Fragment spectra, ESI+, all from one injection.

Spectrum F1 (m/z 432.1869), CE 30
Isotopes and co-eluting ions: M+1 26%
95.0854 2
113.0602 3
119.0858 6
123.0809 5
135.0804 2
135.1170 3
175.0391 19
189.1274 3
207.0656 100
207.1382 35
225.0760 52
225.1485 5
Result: Ion C19H30NO10+, likely [M+NH4]+ of C19H26O10; structure open. (p = 0.98). Observed at 203 s.
Peaks:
- m/z 119.0858 C9H11+
- m/z 123.0809 C8H11O+
- m/z 175.0391 C10H7O3+
- m/z 207.0656 C11H11O4+
- m/z 207.1382 C13H19O2+
- m/z 225.0760 C11H13O5+
- m/z 225.1485 C13H21O3+
Chance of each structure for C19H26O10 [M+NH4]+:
- CCOC1OC(COC(=O)C=Cc2cc(OC)c(O)c(OC)c2)C(O)C(O)C1O (in silico), p=0.14
- CCOC1OC(CO)C(O)C(O)C1OC(=O)C=Cc1cc(OC)c(O)c(OC)c1, p=0.05
- none of these, p=0.81

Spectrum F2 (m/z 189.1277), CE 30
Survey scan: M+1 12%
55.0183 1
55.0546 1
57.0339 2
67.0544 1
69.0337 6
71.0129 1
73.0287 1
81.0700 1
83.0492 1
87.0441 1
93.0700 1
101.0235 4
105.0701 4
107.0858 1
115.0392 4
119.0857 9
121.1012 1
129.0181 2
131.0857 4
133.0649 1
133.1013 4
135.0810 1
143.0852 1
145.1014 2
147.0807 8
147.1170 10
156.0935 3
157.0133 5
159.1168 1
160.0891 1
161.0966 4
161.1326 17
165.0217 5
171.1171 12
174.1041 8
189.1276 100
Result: Composition C13H17O+; not identified further. Possibly formed in the source. (p = 0.99). Observed at 184 s.
Peaks:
- m/z 55.0183 C3H3O+ (loss of C10H14)
- m/z 55.0546 C4H7+ (loss of C9H10O)
- m/z 57.0339 C3H5O+ (loss of C10H12)
- m/z 67.0544 C5H7+ (loss of C8H10O)
- m/z 69.0337 C4H5O+ (loss of C9H12)
- m/z 81.0700 C6H9+ (loss of C7H8O)
- m/z 83.0492 C5H7O+ (loss of C8H10)
- m/z 93.0700 C7H9+ (loss of C6H8O)
- m/z 105.0701 C8H9+ (loss of C5H8O)
- m/z 107.0858 C8H11+ (loss of C5H6O)
- m/z 119.0857 C9H11+ (loss of C4H6O)
- m/z 121.1012 C9H13+ (loss of C4H4O)
- m/z 131.0857 C10H11+ (loss of C3H6O)
- m/z 133.0649 C9H9O+ (loss of C4H8)
- m/z 133.1013 C10H13+ (loss of C3H4O)
- m/z 135.0810 C9H11O+ (loss of C4H6)
- m/z 143.0852 C11H11+ (loss of C2H6O)
- m/z 145.1014 C11H13+ (loss of C2H4O)
- m/z 147.0807 C10H11O+ (loss of C3H6)
- m/z 147.1170 C11H15+ (loss of C2H2O)
- m/z 156.0935 C12H12+•
- m/z 159.1168 C12H15+ (loss of CH2O)
- m/z 161.0966 C11H13O+ (loss of C2H4)
- m/z 161.1326 C12H17+ (loss of CO)
- m/z 171.1171 C13H15+ (loss of H2O)
- m/z 174.1041 C12H14O+•
- m/z 189.1276 C13H17O+ precursor

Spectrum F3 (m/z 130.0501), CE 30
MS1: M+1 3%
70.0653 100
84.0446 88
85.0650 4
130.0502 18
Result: Composition C5H8NO3+; not identified further. (p = 0.98). Observed at 176 s.
Peaks:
- m/z 84.0446 C4H6NO+ (loss of CH2O2)
- m/z 130.0502 C5H8NO3+ precursor

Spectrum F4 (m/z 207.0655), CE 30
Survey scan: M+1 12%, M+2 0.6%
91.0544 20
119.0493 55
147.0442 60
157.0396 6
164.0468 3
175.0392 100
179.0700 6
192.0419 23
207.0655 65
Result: Composition C11H11O4+; not identified further. Possibly formed in the source. (p = 1.00). Observed at 178 s.
Peaks:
- m/z 91.0544 C7H7+ (loss of C4H4O4)
- m/z 119.0493 C8H7O+ (loss of C3H4O3)
- m/z 147.0442 C9H7O2+ (loss of C2H4O2)
- m/z 175.0392 C10H7O3+ (loss of CH4O)
- m/z 179.0700 C10H11O3+ (loss of CO)
- m/z 192.0419 C10H8O4+•
- m/z 207.0655 C11H11O4+ precursor

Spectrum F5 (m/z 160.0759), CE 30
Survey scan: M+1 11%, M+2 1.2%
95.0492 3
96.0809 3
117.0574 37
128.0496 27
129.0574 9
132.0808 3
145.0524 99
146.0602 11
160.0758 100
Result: Composition C10H10NO+; not identified further. (p = 0.99). Observed at 182 s.
Peaks:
- m/z 117.0574 C8H7N+•
- m/z 128.0496 C9H6N+ (loss of CH4O)
- m/z 145.0524 C9H7NO+•
- m/z 146.0602 C9H8NO+ (loss of CH2)
- m/z 160.0758 C10H10NO+ precursor

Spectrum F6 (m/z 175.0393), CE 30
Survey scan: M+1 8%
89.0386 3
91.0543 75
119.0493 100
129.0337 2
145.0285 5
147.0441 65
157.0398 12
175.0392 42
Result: Composition C10H7O3+; not identified further. Possibly formed in the source. (p = 1.00). Observed at 202 s.
Peaks:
- m/z 91.0543 C7H7+ (loss of C3O3)
- m/z 119.0493 C8H7O+ (loss of C2O2)
- m/z 145.0285 C9H5O2+ (loss of CH2O)
- m/z 147.0441 C9H7O2+ (loss of CO)

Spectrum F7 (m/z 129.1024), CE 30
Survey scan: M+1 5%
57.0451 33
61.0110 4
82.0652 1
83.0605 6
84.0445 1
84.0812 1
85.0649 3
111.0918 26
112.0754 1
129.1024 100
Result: Composition C6H13N2O+; not identified further. (p = 0.99). Observed at 199 s.
Peaks:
- m/z 57.0451 C2H5N2+ (loss of C4H8O)
- m/z 83.0605 C4H7N2+ (loss of C2H6O)
- m/z 85.0649 C5H9O+ (loss of CH4N2)
- m/z 111.0918 C6H11N2+ (loss of H2O)
- m/z 129.1024 C6H13N2O+ precursor

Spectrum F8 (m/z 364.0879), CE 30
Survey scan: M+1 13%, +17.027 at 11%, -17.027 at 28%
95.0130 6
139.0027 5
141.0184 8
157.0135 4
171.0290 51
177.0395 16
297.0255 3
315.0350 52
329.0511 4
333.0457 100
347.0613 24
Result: Ion C13H18NO11+, likely [M+NH4]+ of C13H14O11; structure open. (p = 0.99). Observed at 201 s.
Peaks:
- m/z 95.0130 C5H3O2+
- m/z 141.0184 C6H5O4+
- m/z 171.0290 C7H7O5+ (loss of C6H11NO6)
- m/z 177.0395 C6H9O6+ (loss of C7H9NO5)
- m/z 315.0350 C12H11O10+ (loss of CH7NO)
- m/z 329.0511 C13H13O10+ (loss of H2O + NH3)
- m/z 333.0457 C12H13O11+ (loss of CH5N)
- m/z 347.0613 C13H15O11+ (loss of NH3)

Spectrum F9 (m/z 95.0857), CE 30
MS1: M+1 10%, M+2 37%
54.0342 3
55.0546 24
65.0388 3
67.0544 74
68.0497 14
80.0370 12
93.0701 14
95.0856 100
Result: Composition C7H11+; not identified further. (p = 0.99). Observed at 181 s.
Peaks:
- m/z 55.0546 C4H7+ (loss of C3H4)
- m/z 65.0388 C5H5+ (loss of C2H6)
- m/z 67.0544 C5H7+ (loss of C2H4)
- m/z 95.0856 C7H11+ precursor

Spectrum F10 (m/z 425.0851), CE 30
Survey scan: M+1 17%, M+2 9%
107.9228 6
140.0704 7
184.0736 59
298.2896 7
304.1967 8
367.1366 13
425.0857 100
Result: Unknown. Observed at 212 s.

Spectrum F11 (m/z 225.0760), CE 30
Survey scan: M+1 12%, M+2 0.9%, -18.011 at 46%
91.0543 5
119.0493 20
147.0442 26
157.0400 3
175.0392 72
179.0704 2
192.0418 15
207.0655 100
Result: [M+H]+, C11H12O5, Oc1c(OC)cc(C=CC(=O)O)cc1OC, Sinapic acid [level 2]. Observed at 200 s.
Peaks:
- m/z 91.0543 C7H7+ benzyl/tropylium
- m/z 119.0493 C8H7O+ (loss of C3H6O4)
- m/z 147.0442 C9H7O2+ coumaroyl acylium
- m/z 175.0392 C10H7O3+ (loss of CH6O2)
- m/z 179.0704 C10H11O3+ (loss of CH2O2)
- m/z 192.0418 C10H8O4+•
- m/z 207.0655 C11H11O4+ (loss of H2O)

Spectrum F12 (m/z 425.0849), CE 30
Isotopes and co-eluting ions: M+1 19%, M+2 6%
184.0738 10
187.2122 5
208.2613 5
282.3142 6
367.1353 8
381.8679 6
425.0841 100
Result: No confident match or formula. Observed at 205 s.

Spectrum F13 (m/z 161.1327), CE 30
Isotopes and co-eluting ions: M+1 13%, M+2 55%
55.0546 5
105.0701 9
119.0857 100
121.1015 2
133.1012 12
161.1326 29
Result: Composition C12H17+; not identified further. (p = 1.00). Observed at 206 s.
Peaks:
- m/z 55.0546 C4H7+ (loss of C8H10)
- m/z 105.0701 C8H9+ (loss of C4H8)
- m/z 119.0857 C9H11+ (loss of C3H6)
- m/z 133.1012 C10H13+ (loss of C2H4)
- m/z 161.1326 C12H17+ precursor

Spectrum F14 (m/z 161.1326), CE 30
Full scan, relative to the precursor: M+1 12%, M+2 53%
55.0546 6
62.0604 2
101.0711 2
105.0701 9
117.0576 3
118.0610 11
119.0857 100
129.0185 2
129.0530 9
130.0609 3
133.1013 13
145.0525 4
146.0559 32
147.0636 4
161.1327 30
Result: Composition C12H17+; not identified further. Possibly formed in the source. (p = 0.97). Observed at 183 s.
Peaks:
- m/z 55.0546 C4H7+ (loss of C8H10)
- m/z 105.0701 C8H9+ (loss of C4H8)
- m/z 119.0857 C9H11+ (loss of C3H6)
- m/z 133.1013 C10H13+ (loss of C2H4)
- m/z 161.1327 C12H17+ precursor

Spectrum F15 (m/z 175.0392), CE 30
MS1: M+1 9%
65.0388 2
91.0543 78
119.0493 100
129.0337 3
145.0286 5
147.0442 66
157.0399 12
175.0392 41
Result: Composition C10H7O3+; not identified further. Possibly formed in the source. (p = 1.00). Observed at 178 s.
Peaks:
- m/z 91.0543 C7H7+ (loss of C3O3)
- m/z 119.0493 C8H7O+ (loss of C2O2)
- m/z 145.0286 C9H5O2+ (loss of CH2O)
- m/z 147.0442 C9H7O2+ (loss of CO)
- m/z 175.0392 C10H7O3+ precursor

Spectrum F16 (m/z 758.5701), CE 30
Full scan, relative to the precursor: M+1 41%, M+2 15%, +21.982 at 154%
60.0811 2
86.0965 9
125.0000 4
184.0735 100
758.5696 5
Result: phosphatidylcholine; PC 34:2; C42H80NO8P; [M+H]+. Observed at 209 s.
Peaks:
- m/z 86.0965 C5H12N+
- m/z 125.0000 C2H6O4P+
- m/z 184.0735 C5H15NO4P+
- m/z 758.5696 C42H81NO8P+ precursor

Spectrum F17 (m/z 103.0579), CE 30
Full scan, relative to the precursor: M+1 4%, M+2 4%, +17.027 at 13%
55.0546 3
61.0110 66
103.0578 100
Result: Composition C5H11S+; not identified further. (p = 1.00). Observed at 189 s.
Peaks:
- m/z 55.0546 C4H7+ (loss of CH4S)
- m/z 61.0110 C2H5S+ (loss of C3H6)
- m/z 103.0578 C5H11S+ precursor
Chance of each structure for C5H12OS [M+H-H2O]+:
- 4-methylsulanylbutan-2-ol, CSCCC(C)O, p=0.21
- 4-(Methylthio)butanol, CSCCCCO, p=0.07
- none of these, p=0.72

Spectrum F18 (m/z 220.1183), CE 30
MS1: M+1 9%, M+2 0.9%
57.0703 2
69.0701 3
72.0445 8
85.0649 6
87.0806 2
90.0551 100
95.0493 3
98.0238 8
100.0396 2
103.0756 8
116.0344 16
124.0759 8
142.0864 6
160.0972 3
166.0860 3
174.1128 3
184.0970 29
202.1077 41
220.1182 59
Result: pantothenic acid, C9H17NO5, [M+H]+, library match (level 2). SMILES CC(C)(CO)C(O)C(=O)NCCC(=O)O. Observed at 201 s.
Peaks:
- m/z 57.0703 C4H9+ (loss of C5H9NO5)
- m/z 69.0701 C5H9+ (loss of C4H9NO5)
- m/z 72.0445 C3H6NO+ (loss of C6H12O4)
- m/z 85.0649 C5H9O+ (loss of C4H9NO4)
- m/z 87.0806 C5H11O+ (loss of C4H7NO4)
- m/z 90.0551 C3H8NO2+ (loss of C6H10O3)
- m/z 95.0493 C6H7O+ (loss of C3H11NO4)
- m/z 98.0238 C4H4NO2+ (loss of C5H14O3)
- m/z 100.0396 C4H6NO2+ (loss of C5H12O3)
- m/z 103.0756 C5H11O2+ from *C(O)C(C)(C)CO
- m/z 116.0344 C4H6NO3+ from *C(=O)NCCC(=O)O
- m/z 124.0759 C7H10NO+ (loss of C2H8O4)
- m/z 142.0864 C7H12NO2+ (loss of C2H6O3)
- m/z 160.0972 C7H14NO3+ from *CNC(=O)C(O)C(C)(C)CO
- m/z 166.0860 C9H12NO2+ (loss of 3 H2O)
- m/z 174.1128 C8H16NO3+ (loss of CH2O2)
- m/z 184.0970 C9H14NO3+ (loss of 2 H2O)
- m/z 202.1077 C9H16NO4+ (loss of H2O)
- m/z 220.1182 C9H18NO5+ precursor

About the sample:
Organism: Arabidopsis thaliana
MS platform: Thermo Q Exactive HF hybrid Orbitrap
Method: HILIC amide, positive mode
Material: plant tissue
Dataset: Arabidopsis Nit1 knockout metabolomics
